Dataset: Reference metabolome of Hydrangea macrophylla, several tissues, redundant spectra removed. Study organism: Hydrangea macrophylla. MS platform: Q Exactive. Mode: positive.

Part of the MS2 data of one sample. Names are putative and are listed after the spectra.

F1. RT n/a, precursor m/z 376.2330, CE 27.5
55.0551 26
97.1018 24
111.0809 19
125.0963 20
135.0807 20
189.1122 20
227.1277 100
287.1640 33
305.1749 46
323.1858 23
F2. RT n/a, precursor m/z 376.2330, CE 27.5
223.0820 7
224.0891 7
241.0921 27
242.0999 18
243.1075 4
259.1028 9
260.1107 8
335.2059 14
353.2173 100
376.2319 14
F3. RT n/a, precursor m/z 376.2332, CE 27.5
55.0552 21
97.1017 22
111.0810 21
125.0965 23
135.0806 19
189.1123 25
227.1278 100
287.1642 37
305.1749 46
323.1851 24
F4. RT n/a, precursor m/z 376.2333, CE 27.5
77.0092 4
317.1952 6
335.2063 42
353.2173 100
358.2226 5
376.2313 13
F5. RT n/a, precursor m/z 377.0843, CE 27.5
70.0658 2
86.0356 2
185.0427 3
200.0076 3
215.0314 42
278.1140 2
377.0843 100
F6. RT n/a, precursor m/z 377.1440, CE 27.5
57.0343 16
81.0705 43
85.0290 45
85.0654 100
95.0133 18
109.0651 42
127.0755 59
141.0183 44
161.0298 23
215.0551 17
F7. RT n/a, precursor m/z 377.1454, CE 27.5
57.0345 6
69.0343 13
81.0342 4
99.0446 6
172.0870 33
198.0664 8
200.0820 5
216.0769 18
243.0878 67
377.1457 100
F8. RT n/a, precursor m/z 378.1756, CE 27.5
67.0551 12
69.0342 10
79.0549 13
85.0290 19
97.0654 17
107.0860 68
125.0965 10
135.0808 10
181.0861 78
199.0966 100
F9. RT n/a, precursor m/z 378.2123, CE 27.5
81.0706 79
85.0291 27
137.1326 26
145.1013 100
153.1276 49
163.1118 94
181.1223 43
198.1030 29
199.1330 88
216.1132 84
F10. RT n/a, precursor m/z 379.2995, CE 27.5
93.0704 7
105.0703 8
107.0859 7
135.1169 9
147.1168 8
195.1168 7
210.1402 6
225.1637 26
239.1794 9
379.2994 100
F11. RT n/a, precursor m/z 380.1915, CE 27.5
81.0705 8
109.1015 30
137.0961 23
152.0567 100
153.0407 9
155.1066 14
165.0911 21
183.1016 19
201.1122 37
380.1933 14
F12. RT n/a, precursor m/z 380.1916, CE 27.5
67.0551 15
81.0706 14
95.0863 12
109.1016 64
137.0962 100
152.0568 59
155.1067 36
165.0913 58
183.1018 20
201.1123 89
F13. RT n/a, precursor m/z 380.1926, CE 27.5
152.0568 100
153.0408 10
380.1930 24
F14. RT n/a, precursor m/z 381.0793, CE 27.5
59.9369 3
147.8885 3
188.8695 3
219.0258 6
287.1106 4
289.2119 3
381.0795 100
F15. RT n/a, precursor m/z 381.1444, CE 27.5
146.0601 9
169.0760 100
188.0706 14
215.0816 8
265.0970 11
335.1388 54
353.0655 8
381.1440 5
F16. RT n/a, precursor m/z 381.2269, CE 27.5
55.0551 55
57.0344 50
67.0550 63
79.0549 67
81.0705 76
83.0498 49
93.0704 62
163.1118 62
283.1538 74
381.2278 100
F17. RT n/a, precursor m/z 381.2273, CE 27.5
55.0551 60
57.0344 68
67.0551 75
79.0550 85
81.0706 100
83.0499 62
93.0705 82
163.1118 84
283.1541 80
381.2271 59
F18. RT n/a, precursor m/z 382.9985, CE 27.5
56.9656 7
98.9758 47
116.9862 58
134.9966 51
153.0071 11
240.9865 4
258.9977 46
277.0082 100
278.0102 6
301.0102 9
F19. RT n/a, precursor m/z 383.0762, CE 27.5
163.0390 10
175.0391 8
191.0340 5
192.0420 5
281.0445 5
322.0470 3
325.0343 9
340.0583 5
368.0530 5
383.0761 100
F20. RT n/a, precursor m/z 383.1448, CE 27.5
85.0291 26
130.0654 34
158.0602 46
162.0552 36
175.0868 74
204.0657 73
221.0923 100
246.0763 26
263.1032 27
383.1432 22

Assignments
F1 (376.2330): Likely formula C18H30O7 ([M+NH4]+, ion C18H34NO7+).
Peak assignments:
55.0551 C4H7+
97.1018 C7H13+
111.0809 C7H11O+
125.0963 C8H13O+
135.0807 C9H11O+
189.1122 C9H17O4+
227.1277 C12H19O4+
287.1640 C18H23O3+ (H11NO4 lost)
305.1749 C18H25O4+ (H9NO3 lost)
323.1858 C18H27O5+ (2 H2O + NH3 lost)
F2 (376.2330): No annotation.
F3 (376.2332): Likely formula C18H30O7 ([M+NH4]+, ion C18H34NO7+).
Peak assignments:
55.0552 C4H7+
97.1017 C7H13+
111.0810 C7H11O+
125.0965 C8H13O+
135.0806 C9H11O+
189.1123 C9H17O4+
227.1278 C12H19O4+
287.1642 C18H23O3+ (H11NO4 lost)
305.1749 C18H25O4+ (H9NO3 lost)
F4 (376.2333): No confident match or formula.
F5 (377.0843): Likely formula C16H18O9 ([M+Na]+, ion C16H18NaO9+).
Peak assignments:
185.0427 C6H10NaO5+
215.0314 C10H8NaO4+
377.0843 C16H18NaO9+ precursor
F6 (377.1440): Level 4: C16H24O10 | [M+H]+.
Peak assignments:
57.0343 C3H5O+
81.0705 C6H9+
85.0290 C4H5O2+
85.0654 C5H9O+
95.0133 C5H3O2+
109.0651 C7H9O+
127.0755 C7H11O2+
141.0183 C6H5O4+
215.0551 C9H11O6+
F7 (377.1454): C17H20N4O6, seen as [M+H]+. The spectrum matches Riboflavin, Cc1cc2nc3c(=O)[nH]c(=O)nc-3n(CC(O)C(O)C(O)CO)c2cc1C (MSI level 2). (Pteridines and derivatives).
Peak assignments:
57.0345 C3H5O+
69.0343 C4H5O+
81.0342 C5H5O+
99.0446 C5H7O2+
172.0870 C10H10N3+
198.0664 C11H8N3O+
200.0820 C11H10N3O+
216.0769 C11H10N3O2+
377.1457 C17H21N4O6+ precursor
F8 (378.1756): Composition C16H28NO9+; not identified further. Confidence 1.00.
Peak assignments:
67.0551 C5H7+
69.0342 C4H5O+
79.0549 C6H7+
85.0290 C4H5O2+
97.0654 C6H9O+
107.0860 C8H11+
125.0965 C8H13O+
135.0808 C9H11O+
181.0861 C10H13O3+
199.0966 C10H15O4+
F9 (378.2123): Likely formula C17H28O8 ([M+NH4]+, ion C17H32NO8+).
Peak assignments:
81.0706 C6H9+
85.0291 C4H5O2+
137.1326 C10H17+
145.1013 C11H13+
153.1276 C10H17O+
163.1118 C11H15O+
181.1223 C11H17O2+
199.1330 C11H19O3+
F10 (379.2995): Composition C27H39O+; not identified further.
Chance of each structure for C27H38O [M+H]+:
C=C1C=C2C3(CCC4CC=CC5(C1C5(C)C)C24C)CCC1(CCCC1)C3CO, p=16%
not listed, p=84%
Peak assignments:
93.0704 C7H9+
105.0703 C8H9+
107.0859 C8H11+
135.1169 C10H15+
147.1168 C11H15+
195.1168 C15H15+
210.1402 C16H18+•
225.1637 C17H21+
239.1794 C18H23+
379.2994 C27H39O+ precursor
F11 (380.1915): Composition C16H30NO9+; not identified further. Confidence 1.00.
Peak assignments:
81.0705 C6H9+
109.1015 C8H13+
137.0961 C9H13O+
152.0567 C4H10NO5+
153.0407 C4H9O6+
155.1066 C9H15O2+
165.0911 C10H13O2+
183.1016 C10H15O3+
201.1122 C10H17O4+
380.1933 C16H30NO9+ precursor
F12 (380.1916): Likely formula C16H26O9 ([M+NH4]+, ion C16H30NO9+).
Peak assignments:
67.0551 C5H7+
81.0706 C6H9+
95.0863 C7H11+
109.1016 C8H13+
137.0962 C9H13O+
155.1067 C9H15O2+
165.0913 C10H13O2+
183.1018 C10H15O3+
201.1123 C10H17O4+
F13 (380.1926): Likely formula C17H25N5O5 ([M+H]+, ion C17H26N5O5+).
Peak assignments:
152.0568 C5H6N5O+
153.0408 C5H5N4O2+
380.1930 C17H26N5O5+ precursor
F14 (381.0793): Unassigned.
F15 (381.1444): Likely formula C21H20N2O5 ([M+H]+, ion C21H21N2O5+). Confidence 0.97.
Chance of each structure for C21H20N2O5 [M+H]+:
C=CC1C(O)OC=C2C(=O)N3C(C(=O)O)Cc4c([nH]c5ccccc45)C3CC21 (in silico), p=14%
not listed, p=86%
Peak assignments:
146.0601 C9H8NO+
169.0760 C11H9N2+
188.0706 C11H10NO2+
215.0816 C12H11N2O2+
265.0970 C16H13N2O2+
381.1440 C21H21N2O5+ precursor
F16 (381.2269): Composition C21H33O6+; not identified further.
Peak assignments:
55.0551 C4H7+
57.0344 C3H5O+
67.0550 C5H7+
79.0549 C6H7+
81.0705 C6H9+
83.0498 C5H7O+
93.0704 C7H9+
163.1118 C11H15O+
283.1538 C15H23O5+ (C6H10O lost)
381.2278 C21H33O6+ precursor
F17 (381.2273): Composition C21H33O6+; not identified further. Confidence 0.99.
Peak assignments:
55.0551 C4H7+
57.0344 C3H5O+
67.0551 C5H7+
79.0550 C6H7+
81.0706 C6H9+
83.0499 C5H7O+
93.0705 C7H9+
163.1118 C11H15O+
283.1541 C15H23O5+ (C6H10O lost)
381.2271 C21H33O6+ precursor
F18 (382.9985): No annotation.
F19 (383.0762): Composition C20H15O8+; not identified further. Confidence 0.95.
Peak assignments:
163.0390 C9H7O3+
175.0391 C10H7O3+
191.0340 C10H7O4+
192.0420 C10H8O4+•
281.0445 C16H9O5+
325.0343 C17H9O7+ (C3H6O lost)
340.0583 C18H12O7+•
368.0530 C19H12O8+•
383.0761 C20H15O8+ precursor
F20 (383.1448): Likely formula C17H22N2O8 ([M+H]+, ion C17H23N2O8+).
Peak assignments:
85.0291 C4H5O2+
130.0654 C9H8N+
158.0602 C10H8NO+
162.0552 C9H8NO2+
175.0868 C10H11N2O+
204.0657 C11H10NO3+
221.0923 C11H13N2O3+
246.0763 C13H12NO4+
263.1032 C13H15N2O4+
383.1432 C17H23N2O8+ precursor
